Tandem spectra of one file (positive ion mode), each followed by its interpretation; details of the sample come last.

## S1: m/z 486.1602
139.0388 999 C7H7O3+
289.0700 758 C15H13O6+
261.0750 245 C14H13O5+
135.0446 117 C8H7O2+
151.0392 112 C8H7O3+
336.8793 91
163.0392 83 C9H7O3+
336.8448 66
289.1008 57
336.9381 57
123.0444 52 C7H7O2+
385.8474 48
271.0633 48
374.2214 47
303.0195 44
52.0770 41
84.9235 38
Result: Likely formula C21H24O12 ([M+NH4]+, ion C21H28NO12+). (p = 0.97). Retention time: 2.4 min.
Structure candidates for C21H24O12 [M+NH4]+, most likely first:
- OCC1OC(OC2(O)Cc3c(O)cc(O)cc3OC2c2ccc(O)c(O)c2)C(O)C(O)C1O (0.43)
- OCC1OC(OC2(c3ccc(O)c(O)c3)Oc3cc(O)cc(O)c3CC2O)C(O)C(O)C1O (0.12)
- Catechin-4-ol 3-O-glycopyranoside, OCC1OC(OC2C(O)c3c(O)cc(O)cc3OC2c2ccc(O)c(O)c2)C(O)C(O)C1O (0.03)
- not listed (0.42)

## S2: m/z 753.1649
607.1082 999 C30H23O14+
303.0490 375 C15H11O7+
85.0289 350 C4H5O2+
71.0497 322 C4H7O+
439.0632 150
263.0551 139 C13H11O6+
345.0604 125 C17H13O8+
287.0557 82 C15H11O6+
589.0903 69
127.0385 66 C6H7O3+
289.0334 65 C14H9O7+
129.0540 63 C6H9O3+
179.0330 62 C9H7O4+
658.1271 54
381.0916 53
425.8880 50
180.9265 48
198.0585 47
57.0344 44 C3H5O+
108.8937 44
101.0446 42
Result: Likely formula C36H32O18 ([M+H]+, ion C36H33O18+). Class: Flavonoids. (p = 0.92). Retention time: 3.5 min.

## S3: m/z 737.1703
591.1125 999 C30H23O13+
85.0290 430 C4H5O2+
303.0497 381 C15H11O7+
71.0497 291 C4H7O+
247.0594 257 C13H11O5+
289.0333 188 C14H9O7+
423.0694 151
271.0231 117
129.0542 116 C6H9O3+
163.0386 105 C9H7O3+
345.0587 100
439.0673 100 C22H15O10+
573.1047 84
139.0393 84 C7H7O3+
289.0648 71
217.0479 70
123.0444 70 C7H7O2+
355.1214 70
285.0393 65 C15H9O6+
313.0707 63 C17H13O6+
444.1372 62
186.9887 61
Result: Likely formula C36H32O17 ([M+H]+, ion C36H33O17+). (p = 0.97). Retention time: 4.0 min.

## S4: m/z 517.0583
341.0260 999 C15H10NaO8+
517.0566 156 C21H18NaO14+ (precursor)
199.0223 77
259.8911 45
236.8576 35
124.1011 33
310.6763 32
Result: Ion formula C21H18NaO14+; adduct and structure open. (p = 0.92). Retention time: 4.3 min.
Structure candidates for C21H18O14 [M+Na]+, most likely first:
- Hibifolin, O=C(O)C1OC(Oc2c(O)cc(O)c3c(=O)c(O)c(-c4ccc(O)c(O)c4)oc23)C(O)C(O)C1O (0.28)
- myricetin 5-O-glucuronide, O=C(O)C1OC(Oc2cc(O)cc3oc(-c4cc(O)c(O)c(O)c4)c(O)c(=O)c23)C(O)C(O)C1O (0.14)
- not listed (0.58)

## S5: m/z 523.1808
229.0856 999 C14H13O3+
241.0857 485 C15H13O3+
253.0854 368 C16H13O3+
325.1065 291 C19H17O5+
265.0856 262 C17H13O3+
271.0963 250 C16H15O4+
295.0962 245 C18H15O4+
307.0957 195
85.0288 149 C4H5O2+
73.0290 133 C3H5O2+
133.0494 119 C5H9O4+
97.0287 111 C5H5O2+
115.0389 89 C5H7O3+
145.0494 64 C6H9O4+
361.1277 63 C19H21O7+
337.1067 60
343.1175 60 C19H19O6+
355.1167 56 C20H19O6+
127.0390 49 C6H7O3+
107.0493 48 C7H7O+
267.1010 46 C17H15O3+
57.0342 41 C3H5O+
Result: Likely formula C25H30O12 ([M+H]+, ion C25H31O12+). Class: Stilbenes. (p = 0.99). Retention time: 4.4 min.
Structure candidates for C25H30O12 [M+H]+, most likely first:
- Lysidiside l, Oc1ccc(C=Cc2cc(O)cc(OC3OC(COC4OCC(O)C(O)C4O)C(O)C(O)C3O)c2)cc1 (0.18)
- not listed (0.82)

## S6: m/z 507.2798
177.1635 999 C13H21+
213.1846 319 C13H25O2+
195.1739 173 C13H23O+
99.0807 83 C6H11O+
121.1010 79 C9H13+
115.0391 67 C5H7O3+
133.0497 58 C5H9O4+
97.0286 57 C5H5O2+
107.0858 46 C8H11+
85.0288 44 C4H5O2+
95.0858 42 C7H11+
127.0388 33
145.0495 30
125.0964 27
73.0291 25
137.1328 24
241.0705 23
69.0340 21
81.0705 20
273.9807 19
478.7875 19
484.1651 18
Result: Ion formula C24H43O11+; adduct and structure open. Class: Prenol lipids. (p = 1.00). Retention time: 4.4 min.

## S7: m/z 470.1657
143.0337 999 C6H7O4+
107.0493 398 C7H7O+
149.0596 280 C9H9O2+
273.0754 60 C15H13O5+
131.0493 52 C9H7O+
291.0860 47 C15H15O6+
305.0865 45 C12H17O9+
85.0290 33
145.0494 26
125.0233 22
97.0289 13
79.0549 11
295.7921 11
282.2910 10
335.9991 10
Result: Likely formula C21H24O11 ([M+NH4]+, ion C21H28NO11+). (p = 0.99). Retention time: 4.5 min.

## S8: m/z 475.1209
327.0680 999 C12H16NaO9+
475.1207 391 C21H24NaO11+ (precursor)
326.0602 334 C12H15NaO9+•
185.0419 132 C6H10NaO5+
162.9999 86 C6H4NaO4+
164.0077 68
313.0678 44 C15H14NaO6+
165.0157 19
309.0583 15
Result: Likely formula C21H24O11 ([M+Na]+, ion C21H24NaO11+). (p = 0.99). Retention time: 4.5 min.

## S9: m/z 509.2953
179.1791 999 C13H23+
197.1897 859 C13H25O+
333.0592 616
85.0288 557 C4H5O2+
123.1169 452 C9H15+
145.0492 402 C6H9O4+
133.0494 306 C5H9O4+
115.0389 269 C5H7O3+
109.1013 255 C8H13+
137.1323 228 C10H17+
97.0286 220 C5H5O2+
95.0859 197 C7H11+
73.0288 194 C3H5O2+
127.0391 173 C6H7O3+
137.0596 137 C8H9O2+
97.1016 133 C7H13+
163.0596 132 C6H11O5+
83.0859 84 C6H11+
161.0593 82 C10H9O2+
207.1010 73 C12H15O3+
189.0908 70 C12H13O2+
400.3958 64
Result: Likely formula C24H44O11 ([M+H]+, ion C24H45O11+). (p = 0.94). Retention time: 4.7 min.

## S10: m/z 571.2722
571.2714 999 C26H44NaO12+ (precursor)
335.0940 263 C11H20NaO10+
333.0793 128 C11H18NaO10+
261.1822 42 C15H26NaO2+
382.8847 18
194.2446 17
353.9345 16
63.9734 15
Result: Likely formula C26H44O12 ([M+Na]+, ion C26H44NaO12+). (p = 0.97). Retention time: 4.8 min.

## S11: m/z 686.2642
243.1011 999 C15H15O3+
133.0493 114 C5H9O4+
255.1010 106 C16H15O3+
267.1013 63 C17H15O3+
115.0390 61 C5H7O3+
73.0289 58 C3H5O2+
85.0288 58 C4H5O2+
97.0288 51 C5H5O2+
339.1212 47
145.0492 31
285.1116 30
127.0387 29
309.1120 26
321.1121 25
69.0340 22
229.0705 21
279.1006 19
369.1334 19
247.0804 19
211.0596 18
157.0496 16
357.1302 16
Result: Likely formula C31H40O16 ([M+NH4]+, ion C31H44NO16+). Class: Stilbenes. (p = 0.98). Retention time: 5.0 min.

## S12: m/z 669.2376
255.1010 999 C16H15O3+
267.1010 413 C17H15O3+
339.1223 206 C20H19O5+
243.1008 184 C15H15O3+
285.1124 171 C17H17O4+
279.1014 166 C18H15O3+
115.0391 163 C5H7O3+
321.1115 163 C20H17O4+
85.0289 155 C4H5O2+
133.0494 149 C5H9O4+
73.0290 132 C3H5O2+
253.0847 123
375.1431 115 C20H23O7+
309.1110 111
97.0286 109 C5H5O2+
351.1216 105 C21H19O5+
107.0493 87 C7H7O+
369.1346 83
297.1108 78
405.1528 70
333.1111 67 C21H17O4+
357.1318 67
Result: Likely formula C31H40O16 ([M+H]+, ion C31H41O16+). (p = 0.95). Retention time: 5.0 min.

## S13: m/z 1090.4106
243.1012 999 C15H15O3+
285.1119 192 C17H17O4+
267.1010 176 C17H15O3+
255.1011 148 C16H15O3+
115.0391 107 C5H7O3+
133.0493 90 C5H9O4+
339.1219 86 C20H19O5+
375.1429 72 C20H23O7+
369.1316 55
309.1122 46 C19H17O4+
97.0287 42 C5H5O2+
405.1540 29
357.1316 28
321.1107 26
279.1013 19
85.0288 17
87.0445 16
253.0854 12
235.0957 12
387.1427 12
145.0495 11
Result: Likely formula C26H32O12 ([2M+NH4]+, ion C52H68NO24+). Another ion of the same compound would help confirm this. (p = 0.93). Retention time: 5.0 min.

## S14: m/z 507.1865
213.0906 999 C14H13O2+
237.0904 410 C16H13O2+
225.0904 403 C15H13O2+
249.0902 342 C17H13O2+
309.1107 299
255.1006 276 C16H15O3+
279.1003 253
291.1007 216
85.0286 164 C4H5O2+
73.0289 158 C3H5O2+
133.0494 129 C5H9O4+
97.0287 111 C5H5O2+
145.0495 79 C6H9O4+
115.0390 77 C5H7O3+
345.1344 63
321.1111 61
223.0747 56 C15H11O2+
261.0900 55 C18H13O2+
135.0440 54 C8H7O2+
91.0546 46 C7H7+
251.1056 44
327.1237 44 C19H19O5+
Result: Likely formula C25H30O11 ([M+H]+, ion C25H31O11+). Class: Stilbenes. (p = 0.93). Retention time: 5.4 min.
Structure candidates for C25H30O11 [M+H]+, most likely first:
- Oc1cc(C=Cc2ccccc2)cc(OC2OC(COC3OCC(O)C(O)C3O)C(O)C(O)C2O)c1 (in silico) (0.11)
- not listed (0.89)

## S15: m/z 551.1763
257.0803 999 C15H13O4+
353.1026 107 C20H17O6+
337.0648 98
323.0902 81 C19H15O5+
73.0290 72 C3H5O2+
335.0908 68
337.1049 66
299.0915 66 C17H15O5+
427.2610 47
204.1828 47
269.0807 45 C16H13O4+
403.2739 45
281.0816 45 C17H13O4+
274.8182 39
203.1801 38
109.1015 38
57.0342 36
85.0288 36
80.0986 30
Result: Likely formula C26H30O13 ([M+H]+, ion C26H31O13+). Class: Flavonoids. (p = 0.95). Retention time: 5.4 min.
Structure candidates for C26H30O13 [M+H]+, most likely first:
- O=C1CC(c2ccccc2)Oc2cc(OC3OC(COC4OCC(O)C(O)C4O)C(O)C(O)C3O)cc(O)c21 (in silico) (0.13)
- O=C1CC(c2ccccc2)Oc2cc(OC3OC(CO)C(O)C(O)C3OC3OCC(O)C(O)C3O)cc(O)c21 (0.06)
- not listed (0.81)

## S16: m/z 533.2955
203.1790 999 C15H23+
115.0390 420 C5H7O3+
85.0289 308 C4H5O2+
97.0287 277 C5H5O2+
73.0289 266 C3H5O2+
145.0493 248 C6H9O4+
221.1897 167 C15H25O+
127.0386 163 C6H7O3+
337.1641 135
133.0495 129 C5H9O4+
147.1166 128 C11H15+
163.0601 113 C6H11O5+
81.0706 81 C6H9+
69.0342 77 C4H5O+
337.1225 61
365.2334 60 C21H33O5+
223.0582 51
183.1281 51
492.6703 50
259.0815 49 C11H15O7+
119.0857 48 C9H11+
231.9161 47
Result: Likely formula C26H44O11 ([M+H]+, ion C26H45O11+). (p = 0.92). Retention time: 6.0 min.

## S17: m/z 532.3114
203.1792 999 C15H23+
147.1167 832 C11H15+
133.1016 167 C10H13+
161.1328 118 C12H17+
97.0289 100 C5H5O2+
145.0502 98 C6H9O4+
337.2046 90
105.0702 85 C8H9+
85.0291 83 C4H5O2+
119.0860 82 C9H11+
337.2433 77
95.0861 76 C7H11+
115.0391 50 C5H7O3+
427.4617 48
241.0714 46 C11H13O6+
107.0860 44 C8H11+
121.1013 42 C9H13+
133.0499 40 C5H9O4+
309.8570 40
204.7998 40
109.1014 40
221.1898 39
Result: Likely formula C26H42O10 ([M+NH4]+, ion C26H46NO10+). Class: Prenol lipids. (p = 0.93). Retention time: 6.4 min.

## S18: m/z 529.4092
529.4092 999 C30H57O7+ (precursor)
399.3465 979 C24H47O4+
455.3726 859 C27H51O5+ (C3H6O2 lost)
437.3623 838 C27H49O4+ (C3H8O3 lost)
363.3250 777 C24H43O2+
95.0859 645 C7H11+
81.0703 522 C6H9+
83.0860 468 C6H11+
97.1016 440 C7H13+
57.0706 415 C4H9+
71.0861 415 C5H11+
109.1014 399 C8H13+
135.1167 379 C10H15+
335.3308 357 C23H43O+
345.3148 332
69.0704 327 C5H9+
123.1169 295 C9H15+
121.1010 289 C9H13+
85.1017 278 C6H13+
149.1323 260 C11H17+
111.1171 213 C8H15+
67.0549 192 C5H7+
Result: Tentative composition C30H57O7+. (p = 0.77). Retention time: 8.5 min.

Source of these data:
Species: Operculicarya decaryi
Acquired on: Orbitrap Fusion
Study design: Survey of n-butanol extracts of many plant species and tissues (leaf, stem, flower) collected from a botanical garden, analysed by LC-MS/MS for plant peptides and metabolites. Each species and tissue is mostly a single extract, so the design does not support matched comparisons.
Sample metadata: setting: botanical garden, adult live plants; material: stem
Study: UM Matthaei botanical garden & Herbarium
